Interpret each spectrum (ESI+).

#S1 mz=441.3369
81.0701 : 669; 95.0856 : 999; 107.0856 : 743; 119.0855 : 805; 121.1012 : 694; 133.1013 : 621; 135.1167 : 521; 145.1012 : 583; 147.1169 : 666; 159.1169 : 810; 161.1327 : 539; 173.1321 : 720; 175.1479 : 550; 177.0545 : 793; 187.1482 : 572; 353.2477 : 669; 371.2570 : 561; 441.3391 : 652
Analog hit: Asiatic Acid | CC1CCC2(C(=O)O)CCC3(C)C(=CCC4C5(C)CC(O)C(O)C(C)(CO)C5CCC43C)C2C1C | [M+H-H2O]+ | delta -30.0106 | -CH2O. Ion formula C29H45O3+. The link is tentative. Retention 3.8 min.
Fragment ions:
  m/z 441.3391 C29H45O3+ precursor
  m/z 187.1482 C14H19+
  m/z 175.1479 C13H19+
  m/z 173.1321 C13H17+
  m/z 161.1327 C12H17+
  m/z 159.1169 C12H15+
  m/z 147.1169 C11H15+
  m/z 145.1012 C11H13+
  m/z 135.1167 C10H15+
  m/z 133.1013 C10H13+
  m/z 119.0855 C9H11+
  m/z 107.0856 C8H11+
  m/z 95.0856 C7H11+
  m/z 81.0701 C6H9+

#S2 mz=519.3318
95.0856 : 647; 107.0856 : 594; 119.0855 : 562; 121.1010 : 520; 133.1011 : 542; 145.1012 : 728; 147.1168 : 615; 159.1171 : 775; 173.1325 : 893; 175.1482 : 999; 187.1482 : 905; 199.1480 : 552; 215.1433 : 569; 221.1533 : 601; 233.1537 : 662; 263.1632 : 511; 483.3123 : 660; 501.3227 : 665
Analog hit: Arjungenin | CC1(C)CCC2(C(=O)O)CCC3(C)C(=CCC4C5(C)CC(O)C(O)C(C)(CO)C5CCC43C)C2C1O | [M+H-H2O]+ | delta +31.9898 | +O2. That gives C30H47O7+. The scaffold is a hypothesis. Retention 3.8 min.
Fragment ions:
  m/z 483.3123 C30H43O5+ (loss of 2 H2O)
  m/z 233.1537 C15H21O2+
  m/z 221.1533 C14H21O2+
  m/z 199.1480 C15H19+
  m/z 187.1482 C14H19+
  m/z 175.1482 C13H19+
  m/z 173.1325 C13H17+
  m/z 159.1171 C12H15+
  m/z 147.1168 C11H15+
  m/z 145.1012 C11H13+
  m/z 133.1011 C10H13+
  m/z 119.0855 C9H11+
  m/z 95.0856 C7H11+

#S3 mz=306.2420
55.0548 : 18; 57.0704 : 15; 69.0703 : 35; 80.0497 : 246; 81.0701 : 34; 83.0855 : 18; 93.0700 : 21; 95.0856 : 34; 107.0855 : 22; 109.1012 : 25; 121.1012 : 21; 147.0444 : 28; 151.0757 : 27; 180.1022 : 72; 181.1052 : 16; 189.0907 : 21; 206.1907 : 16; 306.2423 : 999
Ion formula C19H32NO2+; adduct and structure open. Retention 3.8 min.
Fragment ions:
  m/z 306.2423 C19H32NO2+ precursor
  m/z 206.1907 C14H24N+ (loss of C5H8O2)
  m/z 180.1022 C10H14NO2+ (loss of C9H18)
  m/z 151.0757 C9H11O2+ (loss of C10H21N)
  m/z 147.0444 C9H7O2+ (loss of C10H25N)
  m/z 109.1012 C8H13+ (loss of C11H19NO2)
  m/z 107.0855 C8H11+ (loss of C11H21NO2)
  m/z 95.0856 C7H11+
  m/z 93.0700 C7H9+
  m/z 83.0855 C6H11+
  m/z 81.0701 C6H9+
  m/z 80.0497 C5H6N+
  m/z 69.0703 C5H9+
  m/z 57.0704 C4H9+
  m/z 55.0548 C4H7+

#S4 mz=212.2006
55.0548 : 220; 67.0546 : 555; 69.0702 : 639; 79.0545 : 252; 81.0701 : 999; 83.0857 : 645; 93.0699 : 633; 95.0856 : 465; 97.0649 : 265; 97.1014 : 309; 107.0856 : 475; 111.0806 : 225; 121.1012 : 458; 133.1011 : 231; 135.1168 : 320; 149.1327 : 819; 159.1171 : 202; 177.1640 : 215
Ion formula C13H26NO+; adduct and structure open. Retention 3.8 min.
Fragment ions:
  m/z 177.1640 C13H21+ (loss of H2O + NH3)
  m/z 149.1327 C11H17+ (loss of C2H9NO)
  m/z 135.1168 C10H15+ (loss of C3H11NO)
  m/z 111.0806 C7H11O+ (loss of C6H15N)
  m/z 107.0856 C8H11+ (loss of C5H15NO)
  m/z 97.1014 C7H13+ (loss of C6H13NO)
  m/z 97.0649 C6H9O+ (loss of C7H17N)
  m/z 95.0856 C7H11+ (loss of C6H15NO)
  m/z 93.0699 C7H9+ (loss of C6H17NO)
  m/z 83.0857 C6H11+ (loss of C7H15NO)
  m/z 81.0701 C6H9+ (loss of C7H17NO)
  m/z 79.0545 C6H7+ (loss of C7H19NO)
  m/z 69.0702 C5H9+ (loss of C8H17NO)
  m/z 67.0546 C5H7+ (loss of C8H19NO)
  m/z 55.0548 C4H7+ (loss of C9H19NO)

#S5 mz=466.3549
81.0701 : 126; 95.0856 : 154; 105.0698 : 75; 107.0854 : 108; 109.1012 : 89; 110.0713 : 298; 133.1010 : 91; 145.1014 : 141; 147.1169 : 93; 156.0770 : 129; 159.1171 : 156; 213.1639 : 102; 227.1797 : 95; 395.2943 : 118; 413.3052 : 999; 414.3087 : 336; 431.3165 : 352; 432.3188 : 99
Ion C27H48NO5+, likely [M+NH4]+ of C27H44O5; structure open. Retention 3.8 min.
Ranked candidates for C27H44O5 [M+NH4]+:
  CC(=CCCC(C)C1CCC2C3C(O)CC4CC(O)CCC4(C)C3CC(O)C12C)C(=O)O, p=0.10
  CC(CCC(O)C(C)C(=O)O)C1CCC2C3C(O)C=C4CC(O)CCC4(C)C3CCC12C, p=0.07
  other, p=0.83
Fragment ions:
  m/z 431.3165 C27H43O4+ (loss of H2O + NH3)
  m/z 413.3052 C27H41O3+ (loss of 2 H2O + NH3)
  m/z 395.2943 C27H39O2+ (loss of H9NO3)
  m/z 227.1797 C17H23+
  m/z 213.1639 C16H21+
  m/z 159.1171 C12H15+
  m/z 147.1169 C11H15+
  m/z 145.1014 C11H13+
  m/z 133.1010 C10H13+
  m/z 109.1012 C8H13+
  m/z 107.0854 C8H11+
  m/z 105.0698 C8H9+
  m/z 95.0856 C7H11+
  m/z 81.0701 C6H9+

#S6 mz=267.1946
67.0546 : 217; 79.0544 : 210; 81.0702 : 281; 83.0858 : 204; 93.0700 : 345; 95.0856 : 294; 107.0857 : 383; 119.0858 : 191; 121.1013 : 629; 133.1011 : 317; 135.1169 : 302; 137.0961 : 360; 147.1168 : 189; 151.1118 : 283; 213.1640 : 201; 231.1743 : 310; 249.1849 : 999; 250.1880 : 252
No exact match. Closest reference: FA 18:2;O3 ([M+H-2H2O]+ 293.2111), shifted by -26.0157 (-C2H2). That gives C16H27O3+. The scaffold is a hypothesis. Retention 3.9 min.
Fragment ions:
  m/z 249.1849 C16H25O2+ (loss of H2O)
  m/z 231.1743 C16H23O+ (loss of 2 H2O)
  m/z 213.1640 C16H21+ (loss of 3 H2O)
  m/z 151.1118 C10H15O+ (loss of C6H12O2)
  m/z 147.1168 C11H15+ (loss of C5H12O3)
  m/z 137.0961 C9H13O+ (loss of C7H14O2)
  m/z 135.1169 C10H15+ (loss of C6H12O3)
  m/z 133.1011 C10H13+ (loss of C6H14O3)
  m/z 119.0858 C9H11+ (loss of C7H16O3)
  m/z 107.0857 C8H11+ (loss of C8H16O3)
  m/z 95.0856 C7H11+ (loss of C9H16O3)
  m/z 93.0700 C7H9+ (loss of C9H18O3)
  m/z 83.0858 C6H11+ (loss of C10H16O3)
  m/z 81.0702 C6H9+ (loss of C10H18O3)
  m/z 79.0544 C6H7+ (loss of C10H20O3)
  m/z 67.0546 C5H7+

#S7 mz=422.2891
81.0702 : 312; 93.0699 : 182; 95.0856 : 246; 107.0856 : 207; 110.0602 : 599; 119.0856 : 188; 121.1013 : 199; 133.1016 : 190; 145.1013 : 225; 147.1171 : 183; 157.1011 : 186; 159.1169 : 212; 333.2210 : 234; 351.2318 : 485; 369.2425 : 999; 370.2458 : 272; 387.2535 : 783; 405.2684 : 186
Ion formula C24H40NO5+; adduct and structure open. Retention 3.9 min.
Fragment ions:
  m/z 387.2535 C24H35O4+ (loss of H2O + NH3)
  m/z 369.2425 C24H33O3+ (loss of 2 H2O + NH3)
  m/z 351.2318 C24H31O2+ (loss of H9NO3)
  m/z 333.2210 C24H29O+ (loss of H11NO4)
  m/z 159.1169 C12H15+
  m/z 157.1011 C12H13+
  m/z 147.1171 C11H15+
  m/z 145.1013 C11H13+
  m/z 133.1016 C10H13+
  m/z 119.0856 C9H11+
  m/z 107.0856 C8H11+
  m/z 95.0856 C7H11+
  m/z 93.0699 C7H9+
  m/z 81.0702 C6H9+

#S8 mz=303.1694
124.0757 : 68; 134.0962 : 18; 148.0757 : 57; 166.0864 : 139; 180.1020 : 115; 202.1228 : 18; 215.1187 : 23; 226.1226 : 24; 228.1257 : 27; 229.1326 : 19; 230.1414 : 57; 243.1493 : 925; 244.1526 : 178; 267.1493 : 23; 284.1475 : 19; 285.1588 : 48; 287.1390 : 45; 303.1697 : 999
Ion formula C17H23N2O3+; adduct and structure open. Retention 3.9 min.
Fragment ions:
  m/z 303.1697 C17H23N2O3+ precursor
  m/z 287.1390 C16H19N2O3+ (loss of CH4)
  m/z 285.1588 C17H21N2O2+ (loss of H2O)
  m/z 243.1493 C15H19N2O+ (loss of C2H4O2)
  m/z 180.1020 C10H14NO2+ (loss of C7H9NO)
  m/z 166.0864 C9H12NO2+ (loss of C8H11NO)
  m/z 148.0757 C9H10NO+ (loss of C8H13NO2)
  m/z 124.0757 C7H10NO+ (loss of C10H13NO2)

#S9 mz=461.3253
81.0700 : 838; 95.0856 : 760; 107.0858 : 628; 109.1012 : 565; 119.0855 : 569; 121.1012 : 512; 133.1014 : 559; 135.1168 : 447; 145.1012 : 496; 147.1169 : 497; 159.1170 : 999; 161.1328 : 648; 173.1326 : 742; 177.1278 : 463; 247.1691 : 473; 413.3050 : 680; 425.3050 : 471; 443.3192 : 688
Ion formula C28H45O5+; adduct and structure open. Retention 3.9 min.
Fragment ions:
  m/z 425.3050 C28H41O3+ (loss of 2 H2O)
  m/z 413.3050 C27H41O3+ (loss of CH4O2)
  m/z 247.1691 C16H23O2+
  m/z 177.1278 C12H17O+
  m/z 173.1326 C13H17+
  m/z 161.1328 C12H17+
  m/z 159.1170 C12H15+
  m/z 147.1169 C11H15+
  m/z 145.1012 C11H13+
  m/z 135.1168 C10H15+
  m/z 133.1014 C10H13+
  m/z 119.0855 C9H11+
  m/z 109.1012 C8H13+
  m/z 107.0858 C8H11+
  m/z 95.0856 C7H11+
  m/z 81.0700 C6H9+

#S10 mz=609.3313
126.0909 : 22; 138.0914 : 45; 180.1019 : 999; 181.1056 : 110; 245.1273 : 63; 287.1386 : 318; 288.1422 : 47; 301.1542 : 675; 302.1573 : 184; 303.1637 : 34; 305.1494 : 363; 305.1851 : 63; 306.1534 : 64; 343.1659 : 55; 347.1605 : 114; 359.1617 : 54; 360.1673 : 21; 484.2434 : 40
Ion C33H45N4O7+, likely [M+H]+ of C33H44N4O7; structure open. Likely class: Tetrapyrroles and derivatives. Retention 3.9 min.
Ranked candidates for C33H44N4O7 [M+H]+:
  C=CC1=C(C)C(Cc2[nH]c(Cc3[nH]c(CC4NC(=O)C(C)C4CCO)c(C)c3CCC(=O)O)c(CCC(=O)O)c2C)NC1=O, p=0.12
  other, p=0.88
Fragment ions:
  m/z 484.2434 C26H34N3O6+ (loss of C7H11NO)
  m/z 359.1617 C19H23N2O5+
  m/z 347.1605 C18H23N2O5+
  m/z 343.1659 C19H23N2O4+
  m/z 305.1851 C17H25N2O3+
  m/z 305.1494 C16H21N2O4+
  m/z 301.1542 C17H21N2O3+
  m/z 287.1386 C16H19N2O3+
  m/z 245.1273 C14H17N2O2+
  m/z 180.1019 C10H14NO2+
  m/z 138.0914 C8H12NO+

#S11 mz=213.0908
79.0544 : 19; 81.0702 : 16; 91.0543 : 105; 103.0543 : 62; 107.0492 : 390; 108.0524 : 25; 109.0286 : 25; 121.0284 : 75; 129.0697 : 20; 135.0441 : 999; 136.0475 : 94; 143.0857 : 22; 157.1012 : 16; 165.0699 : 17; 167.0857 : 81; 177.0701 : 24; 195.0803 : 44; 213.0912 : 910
Ion formula C14H13O2+; adduct and structure open. Retention 4.0 min.
Fragment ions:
  m/z 213.0912 C14H13O2+ precursor
  m/z 195.0803 C14H11O+ (loss of H2O)
  m/z 167.0857 C13H11+ (loss of CH2O2)
  m/z 135.0441 C8H7O2+ (loss of C6H6)
  m/z 121.0284 C7H5O2+ (loss of C7H8)
  m/z 107.0492 C7H7O+ (loss of C7H6O)
  m/z 103.0543 C8H7+ (loss of C6H6O2)
  m/z 91.0543 C7H7+ (loss of C7H6O2)

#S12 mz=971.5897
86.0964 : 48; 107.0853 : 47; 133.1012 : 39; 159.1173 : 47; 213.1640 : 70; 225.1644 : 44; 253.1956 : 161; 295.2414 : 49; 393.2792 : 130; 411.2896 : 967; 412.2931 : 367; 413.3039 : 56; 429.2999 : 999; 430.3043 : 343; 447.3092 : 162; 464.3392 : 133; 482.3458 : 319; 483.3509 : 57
Not annotated. Retention 4.1 min.

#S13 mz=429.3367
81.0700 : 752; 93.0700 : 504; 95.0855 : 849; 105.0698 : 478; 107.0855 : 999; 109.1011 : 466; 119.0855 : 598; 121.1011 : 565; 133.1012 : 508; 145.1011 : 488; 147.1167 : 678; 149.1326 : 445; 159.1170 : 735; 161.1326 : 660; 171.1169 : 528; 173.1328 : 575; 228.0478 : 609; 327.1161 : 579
Ion formula C28H45O3+; adduct and structure open. Retention 4.1 min.
Fragment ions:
  m/z 173.1328 C13H17+
  m/z 171.1169 C13H15+
  m/z 161.1326 C12H17+
  m/z 159.1170 C12H15+
  m/z 149.1326 C11H17+
  m/z 147.1167 C11H15+
  m/z 145.1011 C11H13+
  m/z 133.1012 C10H13+
  m/z 119.0855 C9H11+
  m/z 109.1011 C8H13+
  m/z 107.0855 C8H11+
  m/z 105.0698 C8H9+
  m/z 95.0855 C7H11+
  m/z 93.0700 C7H9+
  m/z 81.0700 C6H9+

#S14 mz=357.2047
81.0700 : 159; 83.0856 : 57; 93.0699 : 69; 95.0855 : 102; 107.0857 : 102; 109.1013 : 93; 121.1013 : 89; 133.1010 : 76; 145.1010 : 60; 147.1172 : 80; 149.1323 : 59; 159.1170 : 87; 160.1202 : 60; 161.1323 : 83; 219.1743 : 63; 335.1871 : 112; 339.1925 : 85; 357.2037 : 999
Ion C20H30NaO4+, likely [M+Na]+ of C20H30O4; structure open. Retention 4.2 min.
Fragment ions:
  m/z 357.2037 C20H30NaO4+ precursor
  m/z 339.1925 C20H28NaO3+ (loss of H2O)
  m/z 219.1743 C15H23O+ (loss of C5H7NaO3)
  m/z 161.1323 C12H17+ (loss of C8H13NaO4)
  m/z 159.1170 C12H15+ (loss of C8H15NaO4)
  m/z 149.1323 C11H17+
  m/z 147.1172 C11H15+
  m/z 145.1010 C11H13+
  m/z 133.1010 C10H13+
  m/z 109.1013 C8H13+
  m/z 107.0857 C8H11+
  m/z 95.0855 C7H11+
  m/z 93.0699 C7H9+
  m/z 83.0856 C6H11+
  m/z 81.0700 C6H9+

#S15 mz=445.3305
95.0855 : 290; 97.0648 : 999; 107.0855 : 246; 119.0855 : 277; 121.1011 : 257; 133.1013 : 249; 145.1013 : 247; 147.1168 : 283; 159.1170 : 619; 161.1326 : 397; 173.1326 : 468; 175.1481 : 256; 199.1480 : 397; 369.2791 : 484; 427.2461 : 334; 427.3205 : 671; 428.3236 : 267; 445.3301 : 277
Ion C28H45O4+, likely [M+H]+ of C28H44O4; structure open. Retention 4.2 min.
Fragment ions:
  m/z 445.3301 C28H45O4+ precursor
  m/z 427.3205 C28H43O3+ (loss of H2O)
  m/z 369.2791 C25H37O2+ (loss of C3H8O2)
  m/z 199.1480 C15H19+
  m/z 175.1481 C13H19+
  m/z 173.1326 C13H17+
  m/z 161.1326 C12H17+
  m/z 159.1170 C12H15+
  m/z 147.1168 C11H15+
  m/z 145.1013 C11H13+
  m/z 133.1013 C10H13+
  m/z 119.0855 C9H11+
  m/z 107.0855 C8H11+
  m/z 97.0648 C6H9O+
  m/z 95.0855 C7H11+

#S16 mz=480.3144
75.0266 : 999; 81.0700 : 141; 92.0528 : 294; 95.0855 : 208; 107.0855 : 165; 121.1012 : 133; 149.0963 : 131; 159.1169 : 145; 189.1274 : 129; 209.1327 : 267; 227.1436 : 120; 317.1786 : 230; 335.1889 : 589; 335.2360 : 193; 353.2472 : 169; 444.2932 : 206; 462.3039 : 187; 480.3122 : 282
Ion C27H46NO4S+, likely [M+H]+ of C27H45NO4S; structure open. Retention 4.2 min.
Ranked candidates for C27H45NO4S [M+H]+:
  CSCCNC(=O)CCC(C)C1CCC2C3C(O)CC4CC(O)CCC4(C)C3CC(=O)C12C (in silico), p=0.22
  other, p=0.78
Fragment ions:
  m/z 480.3122 C27H46NO4S+ precursor
  m/z 462.3039 C27H44NO3S+ (loss of H2O)
  m/z 444.2932 C27H42NO2S+ (loss of 2 H2O)
  m/z 353.2472 C24H33O2+ (loss of C3H13NO2S)
  m/z 335.2360 C24H31O+ (loss of C3H15NO3S)
  m/z 317.1786 C16H29O4S+ (loss of C11H17N)
  m/z 227.1436 C16H19O+
  m/z 209.1327 C16H17+
  m/z 189.1274 C13H17O+
  m/z 159.1169 C12H15+
  m/z 149.0963 C10H13O+
  m/z 107.0855 C8H11+
  m/z 95.0855 C7H11+
  m/z 92.0528 C3H10NS+
  m/z 81.0700 C6H9+
  m/z 75.0266 C3H7S+

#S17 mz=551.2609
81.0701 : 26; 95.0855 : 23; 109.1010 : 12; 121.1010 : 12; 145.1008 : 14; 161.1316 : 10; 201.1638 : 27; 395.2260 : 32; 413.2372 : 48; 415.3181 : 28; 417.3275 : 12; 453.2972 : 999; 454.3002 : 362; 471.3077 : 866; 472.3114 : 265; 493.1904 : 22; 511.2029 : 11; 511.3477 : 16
Ion C27H44NaO8S+, likely [M+Na]+ of C27H44O8S; structure open. Retention 4.3 min.
Fragment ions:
  m/z 471.3077 C27H44NaO5+ (loss of SO3)
  m/z 453.2972 C27H42NaO4+ (loss of H2O4S)
  m/z 413.2372 C22H37O5S+ (loss of C5H7NaO3)

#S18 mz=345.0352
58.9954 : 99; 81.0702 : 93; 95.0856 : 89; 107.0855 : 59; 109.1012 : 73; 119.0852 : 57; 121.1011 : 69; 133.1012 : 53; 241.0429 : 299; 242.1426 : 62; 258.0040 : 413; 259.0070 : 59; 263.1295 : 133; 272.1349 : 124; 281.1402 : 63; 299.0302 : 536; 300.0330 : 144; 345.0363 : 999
Ion C16H13N2O3S2+, likely [M+H]+ of C16H12N2O3S2; structure open. Retention 4.3 min.
Ranked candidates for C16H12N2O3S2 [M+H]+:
  O=C(O)C1CSC(C2=NC3=CC(C=c4cc(O)ccc4=C3)S2)=N1, p=0.08
  COc1ccc2c(ccc3nc(C4=NC(C(=O)O)CS4)sc32)c1 (in silico), p=0.05
  other, p=0.87
Fragment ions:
  m/z 345.0363 C16H13N2O3S2+ precursor
  m/z 299.0302 C15H11N2OS2+ (loss of CH2O2)
  m/z 258.0040 C13H8NOS2+ (loss of C3H5NO2)
  m/z 241.0429 C13H9N2OS+ (loss of C3H4O2S)
  m/z 58.9954 C2H3S+

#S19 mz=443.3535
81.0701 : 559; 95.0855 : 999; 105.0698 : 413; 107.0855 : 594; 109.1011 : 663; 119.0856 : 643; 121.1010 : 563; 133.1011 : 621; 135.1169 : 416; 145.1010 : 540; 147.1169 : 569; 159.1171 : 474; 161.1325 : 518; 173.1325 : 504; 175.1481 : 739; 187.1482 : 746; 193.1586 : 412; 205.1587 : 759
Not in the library, but it fragments like Soyaspongenol C (CC1(C)C=CC2(C)CCC3(C)C(=CCC4C5(C)CCC(O)C(C)(CO)C5CCC43C)C2C1) offset by +1.9793 = +O -CH2. That gives C29H46O3 ([M+H]+). The link is tentative. Retention 4.4 min.
Fragment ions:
  m/z 205.1587 C14H21O+
  m/z 193.1586 C13H21O+
  m/z 187.1482 C14H19+
  m/z 175.1481 C13H19+
  m/z 173.1325 C13H17+
  m/z 161.1325 C12H17+
  m/z 159.1171 C12H15+
  m/z 147.1169 C11H15+
  m/z 145.1010 C11H13+
  m/z 135.1169 C10H15+
  m/z 133.1011 C10H13+
  m/z 119.0856 C9H11+
  m/z 109.1011 C8H13+
  m/z 107.0855 C8H11+
  m/z 105.0698 C8H9+
  m/z 95.0855 C7H11+
  m/z 81.0701 C6H9+

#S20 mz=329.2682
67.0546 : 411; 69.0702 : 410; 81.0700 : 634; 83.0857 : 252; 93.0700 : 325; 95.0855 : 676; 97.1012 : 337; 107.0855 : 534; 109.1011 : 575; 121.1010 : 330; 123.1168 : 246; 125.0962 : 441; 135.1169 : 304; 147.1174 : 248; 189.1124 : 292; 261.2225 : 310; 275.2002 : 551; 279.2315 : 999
Level 3: related to FA 18:1;O2, with +CH2 (+14.0157 Da). Likely C19H36O4, observed as [M+H]+. The link is tentative. Retention 4.4 min.
Fragment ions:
  m/z 279.2315 C18H31O2+ (loss of CH6O2)
  m/z 261.2225 C18H29O+ (loss of CH8O3)
  m/z 147.1174 C11H15+ (loss of C8H22O4)
  m/z 135.1169 C10H15+ (loss of C9H22O4)
  m/z 125.0962 C8H13O+
  m/z 123.1168 C9H15+
  m/z 109.1011 C8H13+
  m/z 107.0855 C8H11+
  m/z 97.1012 C7H13+
  m/z 95.0855 C7H11+
  m/z 93.0700 C7H9+
  m/z 83.0857 C6H11+
  m/z 81.0700 C6H9+
  m/z 69.0702 C5H9+
  m/z 67.0546 C5H7+

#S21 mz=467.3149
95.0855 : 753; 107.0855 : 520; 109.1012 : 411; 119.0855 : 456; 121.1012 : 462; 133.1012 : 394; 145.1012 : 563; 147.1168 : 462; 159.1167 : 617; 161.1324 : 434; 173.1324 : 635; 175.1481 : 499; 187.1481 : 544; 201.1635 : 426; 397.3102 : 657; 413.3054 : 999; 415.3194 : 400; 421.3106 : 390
Ion formula C30H43O4+; adduct and structure open. Retention 4.4 min.
Fragment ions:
  m/z 421.3106 C29H41O2+ (loss of CH2O2)
  m/z 413.3054 C27H41O3+ (loss of C3H2O)
  m/z 397.3102 C27H41O2+ (loss of C3H2O2)
  m/z 201.1635 C15H21+
  m/z 187.1481 C14H19+
  m/z 175.1481 C13H19+
  m/z 173.1324 C13H17+
  m/z 161.1324 C12H17+
  m/z 159.1167 C12H15+
  m/z 147.1168 C11H15+
  m/z 145.1012 C11H13+
  m/z 133.1012 C10H13+
  m/z 119.0855 C9H11+
  m/z 109.1012 C8H13+
  m/z 107.0855 C8H11+
  m/z 95.0855 C7H11+

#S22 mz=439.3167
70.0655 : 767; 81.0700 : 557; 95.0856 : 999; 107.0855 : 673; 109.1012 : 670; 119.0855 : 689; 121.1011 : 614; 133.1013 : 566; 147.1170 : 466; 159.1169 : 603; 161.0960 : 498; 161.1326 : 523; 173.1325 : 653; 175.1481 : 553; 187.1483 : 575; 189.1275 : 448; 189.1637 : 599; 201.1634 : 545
The ion is best explained as C24H43N2O5+. Retention 4.4 min.
Fragment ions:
  m/z 201.1634 C15H21+
  m/z 189.1637 C14H21+
  m/z 189.1275 C13H17O+
  m/z 187.1483 C14H19+
  m/z 175.1481 C13H19+
  m/z 173.1325 C13H17+
  m/z 161.1326 C12H17+
  m/z 161.0960 C11H13O+
  m/z 159.1169 C12H15+
  m/z 147.1170 C11H15+
  m/z 133.1013 C10H13+
  m/z 119.0855 C9H11+
  m/z 109.1012 C8H13+
  m/z 107.0855 C8H11+
  m/z 95.0856 C7H11+
  m/z 81.0700 C6H9+
  m/z 70.0655 C4H8N+

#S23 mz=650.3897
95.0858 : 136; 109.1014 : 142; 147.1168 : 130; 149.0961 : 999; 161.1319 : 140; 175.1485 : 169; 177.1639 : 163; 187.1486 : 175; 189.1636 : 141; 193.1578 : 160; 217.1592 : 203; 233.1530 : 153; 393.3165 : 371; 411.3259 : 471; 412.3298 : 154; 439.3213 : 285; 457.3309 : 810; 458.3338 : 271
Ion C35H56NO10+, likely [M+NH4]+ of C35H52O10; structure open. Retention 4.4 min.
Fragment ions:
  m/z 457.3309 C29H45O4+ (loss of C6H11NO6)
  m/z 439.3213 C29H43O3+
  m/z 411.3259 C28H43O2+
  m/z 393.3165 C28H41O+
  m/z 233.1530 C15H21O2+
  m/z 217.1592 C15H21O+
  m/z 193.1578 C13H21O+
  m/z 189.1636 C14H21+
  m/z 187.1486 C14H19+
  m/z 177.1639 C13H21+
  m/z 175.1485 C13H19+
  m/z 161.1319 C12H17+
  m/z 149.0961 C10H13O+
  m/z 147.1168 C11H15+
  m/z 109.1014 C8H13+
  m/z 95.0858 C7H11+

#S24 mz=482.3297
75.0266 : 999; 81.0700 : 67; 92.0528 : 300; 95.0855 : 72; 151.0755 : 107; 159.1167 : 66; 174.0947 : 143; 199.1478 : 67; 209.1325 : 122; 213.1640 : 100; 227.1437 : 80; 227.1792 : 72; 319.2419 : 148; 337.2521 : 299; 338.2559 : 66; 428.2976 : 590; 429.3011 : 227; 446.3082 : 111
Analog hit: Met-CA | CSCCC(NC(=O)CCC(C)C1CCC2C3C(O)CC4CC(O)CCC4(C)C3CC(O)C12C)C(=O)O | [M+H]+ | delta -58.0055 | -C2H2O2. Ion C27H48NO4S+, neutral C27H47NO4S. The scaffold is a hypothesis. Retention 4.5 min.
Fragment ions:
  m/z 446.3082 C27H44NO2S+ (loss of 2 H2O)
  m/z 428.2976 C27H42NOS+ (loss of 3 H2O)
  m/z 337.2521 C24H33O+ (loss of C3H15NO3S)
  m/z 319.2419 C24H31+ (loss of C3H17NO4S)
  m/z 227.1792 C17H23+
  m/z 227.1437 C16H19O+
  m/z 213.1640 C16H21+
  m/z 209.1325 C16H17+
  m/z 199.1478 C15H19+
  m/z 174.0947 C8H16NOS+
  m/z 159.1167 C12H15+
  m/z 95.0855 C7H11+
  m/z 92.0528 C3H10NS+
  m/z 75.0266 C3H7S+

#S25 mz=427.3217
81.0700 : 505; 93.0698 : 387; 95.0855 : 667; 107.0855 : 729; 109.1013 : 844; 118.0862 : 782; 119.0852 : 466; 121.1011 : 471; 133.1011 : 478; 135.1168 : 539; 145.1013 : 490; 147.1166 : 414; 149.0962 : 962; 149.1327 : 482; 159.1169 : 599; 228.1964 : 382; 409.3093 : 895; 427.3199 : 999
Ion formula C28H43O3+; adduct and structure open. Retention 4.6 min.
Fragment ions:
  m/z 427.3199 C28H43O3+ precursor
  m/z 409.3093 C28H41O2+ (loss of H2O)
  m/z 159.1169 C12H15+
  m/z 149.1327 C11H17+
  m/z 149.0962 C10H13O+
  m/z 147.1166 C11H15+
  m/z 145.1013 C11H13+
  m/z 135.1168 C10H15+
  m/z 133.1011 C10H13+
  m/z 119.0852 C9H11+
  m/z 109.1013 C8H13+
  m/z 107.0855 C8H11+
  m/z 95.0855 C7H11+
  m/z 93.0698 C7H9+
  m/z 81.0700 C6H9+

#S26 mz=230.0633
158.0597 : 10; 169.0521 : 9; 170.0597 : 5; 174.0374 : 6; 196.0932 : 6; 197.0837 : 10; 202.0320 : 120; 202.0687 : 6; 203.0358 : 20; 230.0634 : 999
Ion C13H12NOS+, likely [M+H]+ of C13H11NOS; structure open. Retention 4.6 min.
Ranked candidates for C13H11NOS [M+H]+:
  CCN1C(=O)c2cccc3c(S)ccc1c23 (in silico), p=0.13
  other, p=0.87
Fragment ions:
  m/z 230.0634 C13H12NOS+ precursor
  m/z 202.0687 C12H12NS+ (loss of CO)
  m/z 202.0320 C11H8NOS+ (loss of C2H4)
  m/z 174.0374 C10H8NS+ (loss of C3H4O)
  m/z 170.0597 C11H8NO+ (loss of C2H4S)
  m/z 158.0597 C10H8NO+ (loss of C3H4S)

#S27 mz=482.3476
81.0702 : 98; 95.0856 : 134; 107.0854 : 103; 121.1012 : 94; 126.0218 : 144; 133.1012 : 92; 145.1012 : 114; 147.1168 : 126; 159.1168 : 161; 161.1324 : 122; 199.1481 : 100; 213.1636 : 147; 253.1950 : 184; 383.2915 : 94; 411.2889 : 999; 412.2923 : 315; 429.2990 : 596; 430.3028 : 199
Ion C27H48NO6+, likely [M+NH4]+ of C27H44O6; structure open. Retention 4.6 min.
Fragment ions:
  m/z 429.2990 C27H41O4+ (loss of 2 H2O + NH3)
  m/z 411.2889 C27H39O3+ (loss of H9NO3)
  m/z 253.1950 C19H25+
  m/z 213.1636 C16H21+
  m/z 199.1481 C15H19+
  m/z 161.1324 C12H17+
  m/z 159.1168 C12H15+
  m/z 147.1168 C11H15+
  m/z 145.1012 C11H13+
  m/z 133.1012 C10H13+
  m/z 107.0854 C8H11+
  m/z 95.0856 C7H11+
  m/z 81.0702 C6H9+

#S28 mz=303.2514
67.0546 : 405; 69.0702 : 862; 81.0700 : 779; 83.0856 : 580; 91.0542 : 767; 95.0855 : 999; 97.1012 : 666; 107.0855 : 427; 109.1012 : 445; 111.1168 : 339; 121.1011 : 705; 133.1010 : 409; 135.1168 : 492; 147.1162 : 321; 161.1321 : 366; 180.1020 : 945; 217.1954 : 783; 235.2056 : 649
Ion C17H35O4+, likely [M+H]+ of C17H34O4; structure open. Retention 4.7 min.
Ranked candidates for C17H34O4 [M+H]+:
  methyl 10,16-dihydroxyhexadecanoate, COC(=O)CCCCCCCCC(O)CCCCCCO, p=0.28
  methyl 9,16-dihydroxyhexadecanoate, COC(=O)CCCCCCCC(O)CCCCCCCO, p=0.14
  methyl 7,16-dihydroxyhexadecanoate, COC(=O)CCCCCC(O)CCCCCCCCCO, p=0.04
  methyl 8,16-dihydroxyhexadecanoate, COC(=O)CCCCCCC(O)CCCCCCCCO, p=0.03
  other, p=0.51
Fragment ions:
  m/z 235.2056 C16H27O+ (loss of CH8O3)
  m/z 217.1954 C16H25+ (loss of CH10O4)
  m/z 161.1321 C12H17+ (loss of C5H18O4)
  m/z 147.1162 C11H15+ (loss of C6H20O4)
  m/z 135.1168 C10H15+ (loss of C7H20O4)
  m/z 133.1010 C10H13+ (loss of C7H22O4)
  m/z 111.1168 C8H15+ (loss of C9H20O4)
  m/z 109.1012 C8H13+ (loss of C9H22O4)
  m/z 107.0855 C8H11+ (loss of C9H24O4)
  m/z 97.1012 C7H13+
  m/z 95.0855 C7H11+
  m/z 91.0542 C7H7+
  m/z 83.0856 C6H11+
  m/z 81.0700 C6H9+
  m/z 69.0702 C5H9+
  m/z 67.0546 C5H7+

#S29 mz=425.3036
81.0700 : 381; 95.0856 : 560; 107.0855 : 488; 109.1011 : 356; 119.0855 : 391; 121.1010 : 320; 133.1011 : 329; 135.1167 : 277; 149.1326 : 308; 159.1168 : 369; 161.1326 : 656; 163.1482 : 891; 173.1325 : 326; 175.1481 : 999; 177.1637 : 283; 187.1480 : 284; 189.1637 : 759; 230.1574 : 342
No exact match. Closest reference: 3-Hydroxy-11-ursen-28,13-olide, CC1CCC23CCC4(C)C5(C)CCC6C(C)(C)C(O)CCC6(C)C5C=CC4(OC2=O)C3C1C ([M+H]+ 455.3520), shifted by -30.0470 (-C2H6). Ion C28H41O3+, neutral C28H40O3. The link is tentative. Retention 4.7 min.
Fragment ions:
  m/z 189.1637 C14H21+
  m/z 187.1480 C14H19+
  m/z 177.1637 C13H21+
  m/z 175.1481 C13H19+
  m/z 173.1325 C13H17+
  m/z 163.1482 C12H19+
  m/z 161.1326 C12H17+
  m/z 159.1168 C12H15+
  m/z 149.1326 C11H17+
  m/z 135.1167 C10H15+
  m/z 133.1011 C10H13+
  m/z 119.0855 C9H11+
  m/z 109.1011 C8H13+
  m/z 107.0855 C8H11+
  m/z 95.0856 C7H11+
  m/z 81.0700 C6H9+

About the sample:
Organism or sample type: Mus musculus
Mass spectrometer: Q Exactive
Preparation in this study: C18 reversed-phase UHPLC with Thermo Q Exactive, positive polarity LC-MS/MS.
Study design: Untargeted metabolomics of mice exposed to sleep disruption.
Strain: C57BL/6N
Treatment: sleep disruption (group not specified)
Method: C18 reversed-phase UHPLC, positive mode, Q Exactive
Dataset: ONR MouseStudy
Accession: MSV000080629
